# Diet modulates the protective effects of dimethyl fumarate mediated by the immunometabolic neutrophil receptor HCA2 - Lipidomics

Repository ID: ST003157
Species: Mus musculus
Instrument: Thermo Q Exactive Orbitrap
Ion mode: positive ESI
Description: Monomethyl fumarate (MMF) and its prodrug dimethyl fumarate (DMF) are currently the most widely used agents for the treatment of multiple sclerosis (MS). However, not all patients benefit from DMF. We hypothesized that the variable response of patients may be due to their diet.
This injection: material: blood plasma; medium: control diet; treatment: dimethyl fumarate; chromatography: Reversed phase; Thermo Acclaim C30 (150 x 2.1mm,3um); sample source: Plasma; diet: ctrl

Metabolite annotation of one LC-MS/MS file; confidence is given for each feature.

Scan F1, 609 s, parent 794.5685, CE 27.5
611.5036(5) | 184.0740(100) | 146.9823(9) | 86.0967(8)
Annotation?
Composition C43H82NNaO8P+; not identified further. This ion alone may not settle the call.
Peaks: 86.0967 C5H12N+; 146.9823 C2H5NaO4P+

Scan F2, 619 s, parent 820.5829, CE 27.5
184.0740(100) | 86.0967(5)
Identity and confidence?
Composition C45H84NNaO8P+; not identified further. This ion alone may not settle the call.
Peaks: 86.0967 C5H12N+

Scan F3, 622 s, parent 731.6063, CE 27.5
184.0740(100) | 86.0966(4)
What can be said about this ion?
Composition C41H84N2O6P+; not identified further.
Peaks: 184.0740 C5H15NO4P+

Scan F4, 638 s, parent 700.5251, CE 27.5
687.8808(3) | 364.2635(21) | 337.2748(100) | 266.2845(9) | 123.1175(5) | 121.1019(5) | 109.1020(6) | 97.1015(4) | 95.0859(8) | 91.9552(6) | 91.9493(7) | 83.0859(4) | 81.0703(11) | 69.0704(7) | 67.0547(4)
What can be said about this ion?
Composition C39H75NO7P+; not identified further.
Peaks: 69.0704 C5H9+; 81.0703 C6H9+; 83.0859 C6H11+; 95.0859 C7H11+; 97.1015 C7H13+; 109.1020 C8H13+; 121.1019 C9H13+; 123.1175 C9H15+; 266.2845 C18H36N+; 337.2748 C21H37O3+

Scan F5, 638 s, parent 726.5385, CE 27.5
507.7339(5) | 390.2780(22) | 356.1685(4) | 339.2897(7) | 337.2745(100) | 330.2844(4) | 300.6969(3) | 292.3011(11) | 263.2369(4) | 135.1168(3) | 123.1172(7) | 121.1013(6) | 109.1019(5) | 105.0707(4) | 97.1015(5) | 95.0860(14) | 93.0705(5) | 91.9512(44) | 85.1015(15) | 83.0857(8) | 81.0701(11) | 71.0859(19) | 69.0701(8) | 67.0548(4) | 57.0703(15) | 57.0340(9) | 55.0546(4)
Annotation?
Composition C41H77NO7P+; not identified further. Likely class: Glycerophospholipids.
Peaks: 57.0340 C3H5O+; 57.0703 C4H9+; 69.0701 C5H9+; 71.0859 C5H11+; 81.0701 C6H9+; 83.0857 C6H11+; 85.1015 C6H13+; 93.0705 C7H9+; 95.0860 C7H11+; 97.1015 C7H13+; 109.1019 C8H13+; 121.1013 C9H13+; 123.1172 C9H15+; 292.3011 C20H38N+; 337.2745 C21H37O3+; 339.2897 C21H39O3+

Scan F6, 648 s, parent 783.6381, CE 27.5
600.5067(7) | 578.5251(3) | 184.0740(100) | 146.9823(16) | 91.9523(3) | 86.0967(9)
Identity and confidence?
C45H88N2O6P+; most likely C45H87N2O6P as [M+H]+. No structure assigned.
Peaks: 86.0967 C5H12N+; 184.0740 C5H15NO4P+

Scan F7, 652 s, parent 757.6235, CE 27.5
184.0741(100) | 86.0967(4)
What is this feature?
Lipid SM 38:2;O2 (C43H85N2O6P, [M+H]+); chains and positions are not fixed.
Peaks: 184.0741 C5H15NO4P+

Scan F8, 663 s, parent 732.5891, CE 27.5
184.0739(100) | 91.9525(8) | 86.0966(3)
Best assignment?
[M+H]+ of PC O-33:1, C41H82NO7P (rule-based lipid annotation).
Peaks: 184.0739 C5H15NO4P+

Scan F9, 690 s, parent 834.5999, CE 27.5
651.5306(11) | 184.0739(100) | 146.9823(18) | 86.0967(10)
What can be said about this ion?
Lipid PC 40:6 (C48H84NO8P, [M+H]+); chains and positions are not fixed.
Peaks: 86.0967 C5H12N+; 184.0739 C5H15NO4P+

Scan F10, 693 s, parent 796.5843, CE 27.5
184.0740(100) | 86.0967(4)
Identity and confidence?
C45H83NO8P+; most likely C45H82NO8P as [M+H]+. No structure assigned. Likely class: Glycerophospholipids.
Peaks: 86.0967 C5H12N+; 184.0740 C5H15NO4P+

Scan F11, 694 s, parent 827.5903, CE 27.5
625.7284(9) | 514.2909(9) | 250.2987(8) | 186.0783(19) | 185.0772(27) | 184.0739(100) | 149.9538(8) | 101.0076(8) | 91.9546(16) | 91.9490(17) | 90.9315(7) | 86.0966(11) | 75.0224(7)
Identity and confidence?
Unknown.

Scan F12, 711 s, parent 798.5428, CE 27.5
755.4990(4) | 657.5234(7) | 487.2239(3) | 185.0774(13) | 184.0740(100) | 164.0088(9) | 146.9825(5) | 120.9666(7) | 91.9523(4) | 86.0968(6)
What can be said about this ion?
Composition C42H82KNO8P+; not identified further. Likely class: Glycerophospholipids. This ion alone may not settle the call.
Peaks: 86.0968 C5H12N+; 755.4990 C40H77KO8P+ (C2H5N lost)

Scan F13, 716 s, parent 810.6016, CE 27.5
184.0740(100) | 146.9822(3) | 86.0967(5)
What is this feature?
Lipid PC 38:4 (C46H84NO8P, [M+H]+); chains and positions are not fixed.
Peaks: 86.0967 C5H12N+; 184.0740 C5H15NO4P+

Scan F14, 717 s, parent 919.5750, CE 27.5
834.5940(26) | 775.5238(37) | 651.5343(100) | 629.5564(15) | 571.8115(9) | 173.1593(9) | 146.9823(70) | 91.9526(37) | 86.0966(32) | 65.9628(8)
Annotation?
No annotation.

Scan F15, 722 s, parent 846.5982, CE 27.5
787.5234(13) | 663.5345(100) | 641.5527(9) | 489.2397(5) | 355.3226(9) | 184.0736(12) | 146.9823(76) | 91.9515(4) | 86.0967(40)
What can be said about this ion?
Composition C47H86NNaO8P+; not identified further. Likely class: Glycerophospholipids.
Peaks: 86.0967 C5H12N+; 146.9823 C2H5NaO4P+; 355.3226 C22H43O3+; 489.2397 C25H39NaO6P+; 787.5234 C44H77NaO8P+ (C3H9N lost)

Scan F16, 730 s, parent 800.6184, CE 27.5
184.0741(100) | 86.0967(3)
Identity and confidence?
Composition C45H87NO8P+; not identified further.
Peaks: 184.0741 C5H15NO4P+

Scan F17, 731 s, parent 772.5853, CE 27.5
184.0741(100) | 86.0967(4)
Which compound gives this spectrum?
C43H83NO8P+; most likely C43H82NO8P as [M+H]+. No structure assigned.
Peaks: 184.0741 C5H15NO4P+

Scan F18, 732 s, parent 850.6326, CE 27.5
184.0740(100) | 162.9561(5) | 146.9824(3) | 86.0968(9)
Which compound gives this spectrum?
C49H89NO8P+; most likely C49H88NO8P as [M+H]+. No structure assigned.
Peaks: 86.0968 C5H12N+; 184.0740 C5H15NO4P+
